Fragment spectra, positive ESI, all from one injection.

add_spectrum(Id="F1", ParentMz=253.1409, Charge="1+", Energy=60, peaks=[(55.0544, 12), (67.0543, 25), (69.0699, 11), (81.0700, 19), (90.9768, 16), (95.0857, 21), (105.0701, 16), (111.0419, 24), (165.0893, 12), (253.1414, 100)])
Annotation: C12H22NaO4+; most likely C12H22O4 as [M+Na]+. No structure assigned. Estimated probability 0.92. Elutes at 8.5 min.
Peak assignments: m/z 253.1414 precursor; m/z 165.0893 C8H14NaO2+ loss of C4H8O2; m/z 111.0419 C4H8NaO2+; m/z 105.0701 C8H9+; m/z 95.0857 C7H11+; m/z 81.0700 C6H9+; m/z 69.0699 C5H9+; m/z 67.0543 C5H7+; m/z 55.0544 C4H7+

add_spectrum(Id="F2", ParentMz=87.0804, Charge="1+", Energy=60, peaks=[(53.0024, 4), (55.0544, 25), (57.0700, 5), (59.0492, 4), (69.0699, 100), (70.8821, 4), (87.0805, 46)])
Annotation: C5H11O+; most likely C5H10O as [M+H]+. No structure assigned. Estimated probability 0.97. Elutes at 6.9 min.
Peak assignments: m/z 87.0805 precursor; m/z 69.0699 C5H9+ loss of H2O; m/z 57.0700 C4H9+ loss of CH2O; m/z 55.0544 C4H7+ loss of CH4O
Chance of each structure for C5H10O [M+H]+: Cyclopentanol, OC1CCCC1, p=0.25; 2-Methyltetrahydrofuran, CC1CCCO1, p=0.05; Isoprenol, C=C(C)CCO, p=0.04; Tetrahydropyran, C1CCOCC1, p=0.03; none of these, p=0.63

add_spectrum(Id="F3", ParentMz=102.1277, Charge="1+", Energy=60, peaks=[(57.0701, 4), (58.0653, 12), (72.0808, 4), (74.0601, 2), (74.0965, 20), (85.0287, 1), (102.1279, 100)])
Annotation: Ion formula C6H16N+; adduct and structure open. Class: Organonitrogen compounds. Estimated probability 1.00. Elutes at 7.3 min.
Peak assignments: m/z 102.1279 precursor; m/z 74.0965 C4H12N+ loss of C2H4; m/z 72.0808 C4H10N+ loss of C2H6; m/z 58.0653 C3H8N+ loss of C3H8; m/z 57.0701 C4H9+ loss of C2H7N

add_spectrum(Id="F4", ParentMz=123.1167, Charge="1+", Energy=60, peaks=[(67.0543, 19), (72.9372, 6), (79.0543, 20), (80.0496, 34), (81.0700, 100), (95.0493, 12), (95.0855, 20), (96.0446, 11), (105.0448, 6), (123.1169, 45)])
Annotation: Ion formula C9H15+; adduct and structure open. Estimated probability 1.00. Elutes at 6.3 min.
Peak assignments: m/z 123.1169 precursor; m/z 95.0855 C7H11+ loss of C2H4; m/z 81.0700 C6H9+ loss of C3H6; m/z 79.0543 C6H7+ loss of C3H8; m/z 67.0543 C5H7+ loss of C4H8

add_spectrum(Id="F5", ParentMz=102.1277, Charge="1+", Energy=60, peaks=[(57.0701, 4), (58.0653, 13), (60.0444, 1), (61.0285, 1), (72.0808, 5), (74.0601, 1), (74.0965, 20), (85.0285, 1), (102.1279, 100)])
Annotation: Ion formula C6H16N+; adduct and structure open. Class: Organonitrogen compounds. Estimated probability 1.00. Elutes at 7.6 min.
Peak assignments: m/z 102.1279 precursor; m/z 74.0965 C4H12N+ loss of C2H4; m/z 72.0808 C4H10N+ loss of C2H6; m/z 58.0653 C3H8N+ loss of C3H8; m/z 57.0701 C4H9+ loss of C2H7N

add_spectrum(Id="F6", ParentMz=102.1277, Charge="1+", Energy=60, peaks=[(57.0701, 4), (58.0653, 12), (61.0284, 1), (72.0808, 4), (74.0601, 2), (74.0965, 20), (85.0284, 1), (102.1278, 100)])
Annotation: Ion formula C6H16N+; adduct and structure open. Class: Organonitrogen compounds. Estimated probability 1.00. Elutes at 7.0 min.
Peak assignments: m/z 102.1278 precursor; m/z 74.0965 C4H12N+ loss of C2H4; m/z 72.0808 C4H10N+ loss of C2H6; m/z 58.0653 C3H8N+ loss of C3H8; m/z 57.0701 C4H9+ loss of C2H7N

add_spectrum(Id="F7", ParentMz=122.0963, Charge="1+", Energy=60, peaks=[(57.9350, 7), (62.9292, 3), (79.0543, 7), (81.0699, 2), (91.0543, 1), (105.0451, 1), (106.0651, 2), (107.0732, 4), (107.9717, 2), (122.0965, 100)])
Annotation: Ion formula C8H12N+; adduct and structure open. Class: Pyridines and derivatives. Estimated probability 1.00. Elutes at 6.6 min.
Peak assignments: m/z 122.0965 precursor; m/z 107.0732 C7H9N+•; m/z 106.0651 C7H8N+ loss of CH4; m/z 91.0543 C7H7+ loss of CH5N; m/z 81.0699 C6H9+ loss of C2H3N; m/z 79.0543 C6H7+ loss of C2H5N

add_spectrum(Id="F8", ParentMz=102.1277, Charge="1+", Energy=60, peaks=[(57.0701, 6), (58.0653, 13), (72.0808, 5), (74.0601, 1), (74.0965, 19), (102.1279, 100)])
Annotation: Ion formula C6H16N+; adduct and structure open. Class: Organonitrogen compounds. Estimated probability 1.00. Elutes at 9.5 min.
Peak assignments: m/z 102.1279 precursor; m/z 74.0965 C4H12N+ loss of C2H4; m/z 72.0808 C4H10N+ loss of C2H6; m/z 58.0653 C3H8N+ loss of C3H8; m/z 57.0701 C4H9+ loss of C2H7N

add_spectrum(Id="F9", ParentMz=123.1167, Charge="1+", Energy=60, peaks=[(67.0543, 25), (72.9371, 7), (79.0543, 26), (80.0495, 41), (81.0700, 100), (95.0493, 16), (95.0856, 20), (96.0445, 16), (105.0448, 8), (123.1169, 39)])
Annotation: Ion formula C9H15+; adduct and structure open. Estimated probability 0.99. Elutes at 6.5 min.
Peak assignments: m/z 123.1169 precursor; m/z 95.0856 C7H11+ loss of C2H4; m/z 81.0700 C6H9+ loss of C3H6; m/z 79.0543 C6H7+ loss of C3H8; m/z 67.0543 C5H7+ loss of C4H8

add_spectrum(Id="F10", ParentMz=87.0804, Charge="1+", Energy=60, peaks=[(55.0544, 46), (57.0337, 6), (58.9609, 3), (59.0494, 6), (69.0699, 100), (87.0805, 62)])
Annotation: C5H11O+; most likely C5H10O as [M+H]+. No structure assigned. Class: Organooxygen compounds. Estimated probability 0.98. Elutes at 9.0 min.
Peak assignments: m/z 87.0805 precursor; m/z 69.0699 C5H9+ loss of H2O; m/z 59.0494 C3H7O+ loss of C2H4; m/z 57.0337 C3H5O+ loss of C2H6; m/z 55.0544 C4H7+ loss of CH4O
Chance of each structure for C5H10O [M+H]+: Pentanal, CCCCC=O, p=0.37; Isovaleraldehyde, CC(C)CC=O, p=0.07; 2-methylbutanal, CCC(C)C=O, p=0.06; 2-methyl-3-buten-2-ol, C=CC(C)(C)O, p=0.05; none of these, p=0.45

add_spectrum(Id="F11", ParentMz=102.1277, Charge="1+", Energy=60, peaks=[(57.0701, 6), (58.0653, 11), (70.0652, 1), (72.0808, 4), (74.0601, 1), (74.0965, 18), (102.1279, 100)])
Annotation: Ion formula C6H16N+; adduct and structure open. Class: Organonitrogen compounds. Estimated probability 1.00. Elutes at 9.6 min.
Peak assignments: m/z 102.1279 precursor; m/z 74.0965 C4H12N+ loss of C2H4; m/z 72.0808 C4H10N+ loss of C2H6; m/z 58.0653 C3H8N+ loss of C3H8; m/z 57.0701 C4H9+ loss of C2H7N

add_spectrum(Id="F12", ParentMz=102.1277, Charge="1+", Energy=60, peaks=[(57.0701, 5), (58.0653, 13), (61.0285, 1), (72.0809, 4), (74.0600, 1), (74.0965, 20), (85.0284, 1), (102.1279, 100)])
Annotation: Ion formula C6H16N+; adduct and structure open. Class: Organonitrogen compounds. Estimated probability 1.00. Elutes at 8.2 min.
Peak assignments: m/z 102.1279 precursor; m/z 74.0965 C4H12N+ loss of C2H4; m/z 72.0809 C4H10N+ loss of C2H6; m/z 58.0653 C3H8N+ loss of C3H8; m/z 57.0701 C4H9+ loss of C2H7N

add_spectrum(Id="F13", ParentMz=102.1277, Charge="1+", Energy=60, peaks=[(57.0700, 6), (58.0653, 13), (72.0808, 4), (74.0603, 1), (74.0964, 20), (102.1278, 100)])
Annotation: Ion formula C6H16N+; adduct and structure open. Class: Organonitrogen compounds. Estimated probability 1.00. Elutes at 9.1 min.
Peak assignments: m/z 102.1278 precursor; m/z 74.0964 C4H12N+ loss of C2H4; m/z 72.0808 C4H10N+ loss of C2H6; m/z 58.0653 C3H8N+ loss of C3H8; m/z 57.0700 C4H9+ loss of C2H7N

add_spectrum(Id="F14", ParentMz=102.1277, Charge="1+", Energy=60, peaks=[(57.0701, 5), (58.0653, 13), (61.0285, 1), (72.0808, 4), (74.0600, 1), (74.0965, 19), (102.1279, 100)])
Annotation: Ion formula C6H16N+; adduct and structure open. Class: Organonitrogen compounds. Estimated probability 1.00. Elutes at 8.3 min.
Peak assignments: m/z 102.1279 precursor; m/z 74.0965 C4H12N+ loss of C2H4; m/z 72.0808 C4H10N+ loss of C2H6; m/z 58.0653 C3H8N+ loss of C3H8; m/z 57.0701 C4H9+ loss of C2H7N

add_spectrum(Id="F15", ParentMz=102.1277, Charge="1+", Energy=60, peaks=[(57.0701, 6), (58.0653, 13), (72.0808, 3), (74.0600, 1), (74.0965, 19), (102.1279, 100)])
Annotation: Ion formula C6H16N+; adduct and structure open. Class: Organonitrogen compounds. Estimated probability 1.00. Elutes at 9.4 min.
Peak assignments: m/z 102.1279 precursor; m/z 74.0965 C4H12N+ loss of C2H4; m/z 72.0808 C4H10N+ loss of C2H6; m/z 58.0653 C3H8N+ loss of C3H8; m/z 57.0701 C4H9+ loss of C2H7N

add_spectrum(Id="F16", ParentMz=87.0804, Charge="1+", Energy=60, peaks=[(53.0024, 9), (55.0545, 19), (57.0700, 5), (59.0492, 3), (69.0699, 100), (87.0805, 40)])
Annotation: C5H11O+; most likely C5H10O as [M+H]+. No structure assigned. Estimated probability 0.98. Elutes at 7.8 min.
Peak assignments: m/z 87.0805 precursor; m/z 69.0699 C5H9+ loss of H2O; m/z 57.0700 C4H9+ loss of CH2O; m/z 55.0545 C4H7+ loss of CH4O
Chance of each structure for C5H10O [M+H]+: Cyclopentanol, OC1CCCC1, p=0.25; 2-Methyltetrahydrofuran, CC1CCCO1, p=0.05; Isoprenol, C=C(C)CCO, p=0.04; Tetrahydropyran, C1CCOCC1, p=0.03; none of these, p=0.63

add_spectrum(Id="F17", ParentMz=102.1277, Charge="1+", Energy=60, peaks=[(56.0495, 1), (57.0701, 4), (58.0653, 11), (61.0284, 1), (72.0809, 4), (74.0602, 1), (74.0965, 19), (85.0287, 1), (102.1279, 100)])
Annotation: Ion formula C6H16N+; adduct and structure open. Class: Organonitrogen compounds. Estimated probability 1.00. Elutes at 7.7 min.
Peak assignments: m/z 102.1279 precursor; m/z 74.0965 C4H12N+ loss of C2H4; m/z 72.0809 C4H10N+ loss of C2H6; m/z 58.0653 C3H8N+ loss of C3H8; m/z 57.0701 C4H9+ loss of C2H7N

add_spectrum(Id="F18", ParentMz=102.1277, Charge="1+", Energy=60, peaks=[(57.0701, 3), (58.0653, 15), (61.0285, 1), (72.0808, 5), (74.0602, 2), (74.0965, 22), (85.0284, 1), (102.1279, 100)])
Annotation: Ion formula C6H16N+; adduct and structure open. Estimated probability 1.00. Elutes at 6.4 min.
Peak assignments: m/z 102.1279 precursor; m/z 74.0965 C4H12N+ loss of C2H4; m/z 72.0808 C4H10N+ loss of C2H6; m/z 58.0653 C3H8N+ loss of C3H8; m/z 57.0701 C4H9+ loss of C2H7N

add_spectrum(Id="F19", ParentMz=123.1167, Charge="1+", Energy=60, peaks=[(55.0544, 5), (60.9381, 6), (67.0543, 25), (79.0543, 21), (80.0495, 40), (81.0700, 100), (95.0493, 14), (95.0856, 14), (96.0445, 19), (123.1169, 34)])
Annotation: Ion formula C9H15+; adduct and structure open. Estimated probability 1.00. Elutes at 6.8 min.
Peak assignments: m/z 123.1169 precursor; m/z 95.0856 C7H11+ loss of C2H4; m/z 81.0700 C6H9+ loss of C3H6; m/z 79.0543 C6H7+ loss of C3H8; m/z 67.0543 C5H7+ loss of C4H8; m/z 55.0544 C4H7+ loss of C5H8

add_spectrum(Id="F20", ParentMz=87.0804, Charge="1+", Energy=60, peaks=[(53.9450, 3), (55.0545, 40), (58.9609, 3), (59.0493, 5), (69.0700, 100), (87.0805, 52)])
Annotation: C5H11O+; most likely C5H10O as [M+H]+. No structure assigned. Class: Organooxygen compounds. Estimated probability 0.98. Elutes at 8.8 min.
Peak assignments: m/z 87.0805 precursor; m/z 69.0700 C5H9+ loss of H2O; m/z 59.0493 C3H7O+ loss of C2H4; m/z 55.0545 C4H7+ loss of CH4O
Chance of each structure for C5H10O [M+H]+: Pentanal, CCCCC=O, p=0.37; Isovaleraldehyde, CC(C)CC=O, p=0.07; 2-methylbutanal, CCC(C)C=O, p=0.06; 2-methyl-3-buten-2-ol, C=CC(C)(C)O, p=0.05; none of these, p=0.45

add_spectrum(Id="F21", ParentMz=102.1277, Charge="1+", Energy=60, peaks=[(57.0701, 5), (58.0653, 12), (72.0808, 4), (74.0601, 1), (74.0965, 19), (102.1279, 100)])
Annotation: Ion formula C6H16N+; adduct and structure open. Class: Organonitrogen compounds. Estimated probability 1.00. Elutes at 9.2 min.
Peak assignments: m/z 102.1279 precursor; m/z 74.0965 C4H12N+ loss of C2H4; m/z 72.0808 C4H10N+ loss of C2H6; m/z 58.0653 C3H8N+ loss of C3H8; m/z 57.0701 C4H9+ loss of C2H7N

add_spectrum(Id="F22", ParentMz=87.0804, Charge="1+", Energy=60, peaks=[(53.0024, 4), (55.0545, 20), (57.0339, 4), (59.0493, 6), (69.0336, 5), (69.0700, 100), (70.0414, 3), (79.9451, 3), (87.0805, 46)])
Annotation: C5H11O+; most likely C5H10O as [M+H]+. No structure assigned. Estimated probability 0.99. Elutes at 7.2 min.
Peak assignments: m/z 87.0805 precursor; m/z 69.0700 C5H9+ loss of H2O; m/z 59.0493 C3H7O+ loss of C2H4; m/z 55.0545 C4H7+ loss of CH4O
Chance of each structure for C5H10O [M+H]+: Pentanal, CCCCC=O, p=0.37; Isovaleraldehyde, CC(C)CC=O, p=0.07; 2-methylbutanal, CCC(C)C=O, p=0.06; 2-methyl-3-buten-2-ol, C=CC(C)(C)O, p=0.05; none of these, p=0.45

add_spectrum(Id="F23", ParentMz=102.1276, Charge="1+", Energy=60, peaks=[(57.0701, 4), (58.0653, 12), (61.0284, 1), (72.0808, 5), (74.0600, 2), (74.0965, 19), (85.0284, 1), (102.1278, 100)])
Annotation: Ion formula C6H16N+; adduct and structure open. Class: Organonitrogen compounds. Estimated probability 1.00. Elutes at 7.1 min.
Peak assignments: m/z 102.1278 precursor; m/z 74.0965 C4H12N+ loss of C2H4; m/z 72.0808 C4H10N+ loss of C2H6; m/z 58.0653 C3H8N+ loss of C3H8; m/z 57.0701 C4H9+ loss of C2H7N

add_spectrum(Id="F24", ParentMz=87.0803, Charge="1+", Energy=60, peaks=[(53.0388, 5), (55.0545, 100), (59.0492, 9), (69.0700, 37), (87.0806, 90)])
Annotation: C5H11O+; most likely C5H10O as [M+H]+. No structure assigned. Class: Organooxygen compounds. Estimated probability 0.99. Elutes at 9.5 min.
Peak assignments: m/z 87.0806 precursor; m/z 69.0700 C5H9+ loss of H2O; m/z 59.0492 C3H7O+ loss of C2H4; m/z 55.0545 C4H7+ loss of CH4O; m/z 53.0388 C4H5+ loss of CH6O
Chance of each structure for C5H10O [M+H]+: Pentanal, CCCCC=O, p=0.06; 2-Pentanone, CCCC(C)=O, p=0.05; Isovaleraldehyde, CC(C)CC=O, p=0.05; none of these, p=0.84

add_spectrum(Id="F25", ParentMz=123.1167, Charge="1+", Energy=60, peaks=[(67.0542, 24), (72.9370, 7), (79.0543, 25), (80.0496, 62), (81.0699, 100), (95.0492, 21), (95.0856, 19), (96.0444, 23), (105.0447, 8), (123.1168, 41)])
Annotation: Ion formula C9H15+; adduct and structure open. Estimated probability 1.00. Elutes at 6.9 min.
Peak assignments: m/z 123.1168 precursor; m/z 95.0856 C7H11+ loss of C2H4; m/z 81.0699 C6H9+ loss of C3H6; m/z 79.0543 C6H7+ loss of C3H8; m/z 67.0542 C5H7+ loss of C4H8

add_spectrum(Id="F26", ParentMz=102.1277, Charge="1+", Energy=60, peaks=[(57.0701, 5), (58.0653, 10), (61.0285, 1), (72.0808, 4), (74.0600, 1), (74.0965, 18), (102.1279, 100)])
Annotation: Ion formula C6H16N+; adduct and structure open. Estimated probability 1.00. Elutes at 8.5 min.
Peak assignments: m/z 102.1279 precursor; m/z 74.0965 C4H12N+ loss of C2H4; m/z 72.0808 C4H10N+ loss of C2H6; m/z 58.0653 C3H8N+ loss of C3H8; m/z 57.0701 C4H9+ loss of C2H7N

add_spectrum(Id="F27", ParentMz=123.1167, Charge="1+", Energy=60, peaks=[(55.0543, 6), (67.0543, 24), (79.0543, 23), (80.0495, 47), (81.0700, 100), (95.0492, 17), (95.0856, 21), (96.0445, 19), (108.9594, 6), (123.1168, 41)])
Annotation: Ion formula C9H15+; adduct and structure open. Estimated probability 1.00. Elutes at 6.6 min.
Peak assignments: m/z 123.1168 precursor; m/z 95.0856 C7H11+ loss of C2H4; m/z 81.0700 C6H9+ loss of C3H6; m/z 79.0543 C6H7+ loss of C3H8; m/z 67.0543 C5H7+ loss of C4H8; m/z 55.0543 C4H7+ loss of C5H8

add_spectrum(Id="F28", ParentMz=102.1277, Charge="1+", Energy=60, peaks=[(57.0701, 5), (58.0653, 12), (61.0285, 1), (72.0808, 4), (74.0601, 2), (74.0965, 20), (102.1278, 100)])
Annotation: Ion formula C6H16N+; adduct and structure open. Class: Organonitrogen compounds. Estimated probability 1.00. Elutes at 7.9 min.
Peak assignments: m/z 102.1278 precursor; m/z 74.0965 C4H12N+ loss of C2H4; m/z 72.0808 C4H10N+ loss of C2H6; m/z 58.0653 C3H8N+ loss of C3H8; m/z 57.0701 C4H9+ loss of C2H7N

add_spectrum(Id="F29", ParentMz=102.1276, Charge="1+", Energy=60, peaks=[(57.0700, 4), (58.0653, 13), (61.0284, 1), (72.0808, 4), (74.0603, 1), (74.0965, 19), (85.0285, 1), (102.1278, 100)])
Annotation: Ion formula C6H16N+; adduct and structure open. Class: Organonitrogen compounds. Estimated probability 1.00. Elutes at 7.4 min.
Peak assignments: m/z 102.1278 precursor; m/z 74.0965 C4H12N+ loss of C2H4; m/z 72.0808 C4H10N+ loss of C2H6; m/z 58.0653 C3H8N+ loss of C3H8; m/z 57.0700 C4H9+ loss of C2H7N

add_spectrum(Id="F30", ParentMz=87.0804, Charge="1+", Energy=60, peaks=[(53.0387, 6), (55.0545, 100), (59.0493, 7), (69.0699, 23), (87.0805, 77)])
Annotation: Ion formula C5H11O+; adduct and structure open. Class: Organooxygen compounds. Estimated probability 1.00. Elutes at 9.7 min.
Peak assignments: m/z 87.0805 precursor; m/z 69.0699 C5H9+ loss of H2O; m/z 59.0493 C3H7O+ loss of C2H4; m/z 55.0545 C4H7+ loss of CH4O; m/z 53.0387 C4H5+ loss of CH6O

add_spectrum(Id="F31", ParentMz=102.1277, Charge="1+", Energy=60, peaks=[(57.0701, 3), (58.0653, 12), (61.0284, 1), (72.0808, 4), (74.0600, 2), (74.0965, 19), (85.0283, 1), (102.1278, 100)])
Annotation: Ion formula C6H16N+; adduct and structure open. Class: Organonitrogen compounds. Estimated probability 1.00. Elutes at 6.7 min.
Peak assignments: m/z 102.1278 precursor; m/z 74.0965 C4H12N+ loss of C2H4; m/z 72.0808 C4H10N+ loss of C2H6; m/z 58.0653 C3H8N+ loss of C3H8; m/z 57.0701 C4H9+ loss of C2H7N

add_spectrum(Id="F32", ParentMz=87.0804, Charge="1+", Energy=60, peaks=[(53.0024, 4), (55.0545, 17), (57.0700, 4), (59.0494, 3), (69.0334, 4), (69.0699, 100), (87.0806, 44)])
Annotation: C5H11O+; most likely C5H10O as [M+H]+. No structure assigned. Estimated probability 0.98. Elutes at 7.5 min.
Peak assignments: m/z 87.0806 precursor; m/z 69.0699 C5H9+ loss of H2O; m/z 55.0545 C4H7+ loss of CH4O
Chance of each structure for C5H10O [M+H]+: Cyclopentanol, OC1CCCC1, p=0.25; 2-Methyltetrahydrofuran, CC1CCCO1, p=0.05; Isoprenol, C=C(C)CCO, p=0.04; Tetrahydropyran, C1CCOCC1, p=0.03; none of these, p=0.63

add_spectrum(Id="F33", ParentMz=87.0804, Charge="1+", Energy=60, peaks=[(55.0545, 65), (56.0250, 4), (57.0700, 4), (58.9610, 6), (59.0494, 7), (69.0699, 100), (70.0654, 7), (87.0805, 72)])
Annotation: C5H11O+; most likely C5H10O as [M+H]+. No structure assigned. Estimated probability 0.95. Elutes at 9.1 min.
Peak assignments: m/z 87.0805 precursor; m/z 69.0699 C5H9+ loss of H2O; m/z 59.0494 C3H7O+ loss of C2H4; m/z 57.0700 C4H9+ loss of CH2O; m/z 55.0545 C4H7+ loss of CH4O
Chance of each structure for C5H10O [M+H]+: Pentanal, CCCCC=O, p=0.06; 2-Pentanone, CCCC(C)=O, p=0.05; Isovaleraldehyde, CC(C)CC=O, p=0.05; none of these, p=0.84

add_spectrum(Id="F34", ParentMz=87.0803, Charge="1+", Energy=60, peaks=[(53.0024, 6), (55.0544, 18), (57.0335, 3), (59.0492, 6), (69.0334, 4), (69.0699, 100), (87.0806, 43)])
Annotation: C5H11O+; most likely C5H10O as [M+H]+. No structure assigned. Estimated probability 0.98. Elutes at 7.3 min.
Peak assignments: m/z 87.0806 precursor; m/z 69.0699 C5H9+ loss of H2O; m/z 59.0492 C3H7O+ loss of C2H4; m/z 55.0544 C4H7+ loss of CH4O
Chance of each structure for C5H10O [M+H]+: Pentanal, CCCCC=O, p=0.37; Isovaleraldehyde, CC(C)CC=O, p=0.07; 2-methylbutanal, CCC(C)C=O, p=0.06; 2-methyl-3-buten-2-ol, C=CC(C)(C)O, p=0.05; none of these, p=0.45

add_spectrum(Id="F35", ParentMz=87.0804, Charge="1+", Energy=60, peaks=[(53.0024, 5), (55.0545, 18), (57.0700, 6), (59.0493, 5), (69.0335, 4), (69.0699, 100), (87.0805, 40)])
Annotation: C5H11O+; most likely C5H10O as [M+H]+. No structure assigned. Estimated probability 0.98. Elutes at 6.4 min.
Peak assignments: m/z 87.0805 precursor; m/z 69.0699 C5H9+ loss of H2O; m/z 59.0493 C3H7O+ loss of C2H4; m/z 57.0700 C4H9+ loss of CH2O; m/z 55.0545 C4H7+ loss of CH4O
Chance of each structure for C5H10O [M+H]+: Cyclopentanol, OC1CCCC1, p=0.25; 2-Methyltetrahydrofuran, CC1CCCO1, p=0.05; Isoprenol, C=C(C)CCO, p=0.04; Tetrahydropyran, C1CCOCC1, p=0.03; none of these, p=0.63

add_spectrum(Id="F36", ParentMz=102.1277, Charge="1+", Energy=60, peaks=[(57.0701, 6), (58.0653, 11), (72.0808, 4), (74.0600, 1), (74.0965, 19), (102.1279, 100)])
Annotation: Ion formula C6H16N+; adduct and structure open. Class: Organonitrogen compounds. Estimated probability 1.00. Elutes at 9.8 min.
Peak assignments: m/z 102.1279 precursor; m/z 74.0965 C4H12N+ loss of C2H4; m/z 72.0808 C4H10N+ loss of C2H6; m/z 58.0653 C3H8N+ loss of C3H8; m/z 57.0701 C4H9+ loss of C2H7N

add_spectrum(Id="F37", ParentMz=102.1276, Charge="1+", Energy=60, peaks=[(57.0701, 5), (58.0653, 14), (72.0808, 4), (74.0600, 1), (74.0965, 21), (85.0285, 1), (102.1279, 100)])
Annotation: Ion formula C6H16N+; adduct and structure open. Class: Organonitrogen compounds. Estimated probability 1.00. Elutes at 8.6 min.
Peak assignments: m/z 102.1279 precursor; m/z 74.0965 C4H12N+ loss of C2H4; m/z 72.0808 C4H10N+ loss of C2H6; m/z 58.0653 C3H8N+ loss of C3H8; m/z 57.0701 C4H9+ loss of C2H7N

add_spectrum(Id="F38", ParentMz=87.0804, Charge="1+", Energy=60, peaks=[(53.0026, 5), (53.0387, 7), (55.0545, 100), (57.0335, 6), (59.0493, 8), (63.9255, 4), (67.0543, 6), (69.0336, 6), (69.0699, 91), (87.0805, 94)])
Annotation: C5H11O+; most likely C5H10O as [M+H]+. No structure assigned. Estimated probability 0.97. Elutes at 9.3 min.
Peak assignments: m/z 87.0805 precursor; m/z 69.0699 C5H9+ loss of H2O; m/z 59.0493 C3H7O+ loss of C2H4; m/z 57.0335 C3H5O+ loss of C2H6; m/z 55.0545 C4H7+ loss of CH4O; m/z 53.0387 C4H5+ loss of CH6O
Chance of each structure for C5H10O [M+H]+: Pentanal, CCCCC=O, p=0.06; 2-Pentanone, CCCC(C)=O, p=0.05; Isovaleraldehyde, CC(C)CC=O, p=0.05; none of these, p=0.84

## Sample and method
MS platform: Thermo Q Exactive Orbitrap
Preparation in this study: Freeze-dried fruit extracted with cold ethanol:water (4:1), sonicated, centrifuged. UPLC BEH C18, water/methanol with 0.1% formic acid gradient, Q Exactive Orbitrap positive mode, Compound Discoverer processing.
Material: cytokinin standard mix
Method: positive mode, data-dependent top5 MS2
Run type: standard
This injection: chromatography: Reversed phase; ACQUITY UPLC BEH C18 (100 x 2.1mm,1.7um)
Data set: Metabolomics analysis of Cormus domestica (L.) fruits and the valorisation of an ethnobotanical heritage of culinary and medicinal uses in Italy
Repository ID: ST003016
